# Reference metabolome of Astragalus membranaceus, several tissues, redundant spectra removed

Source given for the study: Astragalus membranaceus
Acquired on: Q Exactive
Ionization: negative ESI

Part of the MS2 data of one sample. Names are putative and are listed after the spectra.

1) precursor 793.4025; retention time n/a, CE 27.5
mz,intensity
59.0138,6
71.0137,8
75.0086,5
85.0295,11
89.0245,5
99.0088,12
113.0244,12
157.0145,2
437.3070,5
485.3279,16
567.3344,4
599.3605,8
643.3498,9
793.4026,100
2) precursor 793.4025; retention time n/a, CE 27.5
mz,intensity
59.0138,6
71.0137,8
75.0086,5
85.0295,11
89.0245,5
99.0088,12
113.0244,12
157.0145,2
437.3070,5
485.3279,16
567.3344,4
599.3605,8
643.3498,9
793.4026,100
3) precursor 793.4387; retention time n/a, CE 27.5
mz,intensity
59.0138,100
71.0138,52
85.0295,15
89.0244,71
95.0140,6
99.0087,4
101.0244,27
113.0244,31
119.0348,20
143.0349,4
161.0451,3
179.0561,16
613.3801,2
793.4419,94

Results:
1 (793.4025): Likely formula C41H62O15 ([M-H]-, ion C41H61O15-).
Annotated peaks: 793.4026 C41H61O15- (precursor) | 643.3498 C36H51O10- | 599.3605 C35H51O8- | 567.3344 C34H47O7- | 485.3279 C30H45O5- | 437.3070 C29H41O3- | 157.0145 C6H5O5- | 113.0244 C5H5O3- | 99.0088 C4H3O3- | 89.0245 C3H5O3- | 85.0295 C4H5O2- | 75.0086 C2H3O3- | 71.0137 C3H3O2- | 59.0138 C2H3O2-
2 (793.4025): Likely formula C41H62O15 ([M-H]-, ion C41H61O15-).
Annotated peaks: 793.4026 C41H61O15- (precursor) | 643.3498 C36H51O10- | 599.3605 C35H51O8- | 567.3344 C34H47O7- | 485.3279 C30H45O5- | 437.3070 C29H41O3- | 157.0145 C6H5O5- | 113.0244 C5H5O3- | 99.0088 C4H3O3- | 89.0245 C3H5O3- | 85.0295 C4H5O2- | 75.0086 C2H3O3- | 71.0137 C3H3O2- | 59.0138 C2H3O2-
3 (793.4387): C42H66O14, [M-H]-: Olean-12-en-28-oic acid, 3-[(3-O-beta-D-glucopyranosyl-beta-D-glucopyranuronosyl)oxy]-, (3beta)- or an isomer (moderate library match). CC1(C)CCC2(C(=O)O)CCC3(C)C(=CCC4C5(C)CCC(OC6OC(C(=O)O)C(O)C(OC7OC(CO)C(O)C(O)C7O)C6O)C(C)(C)C5CCC43C)C2C1 Alternative with the same formula: Zingibroside R1 (CC1(C)CCC2(C(=O)O)CCC3(C)C(=CCC4C5(C)CCC(OC6OC(C(=O)O)C(O)C(O)C6OC6OC(CO)C(O)C(O)C6O)C(C)(C)C5CCC43C)C2C1).
Annotated peaks: 793.4419 C42H65O14- (precursor) | 113.0244 C5H5O3- | 101.0244 C4H5O3- | 99.0087 C4H3O3- | 95.0140 C5H3O2- | 89.0244 C3H5O3- | 85.0295 C4H5O2- | 71.0138 C3H3O2- | 59.0138 C2H3O2-
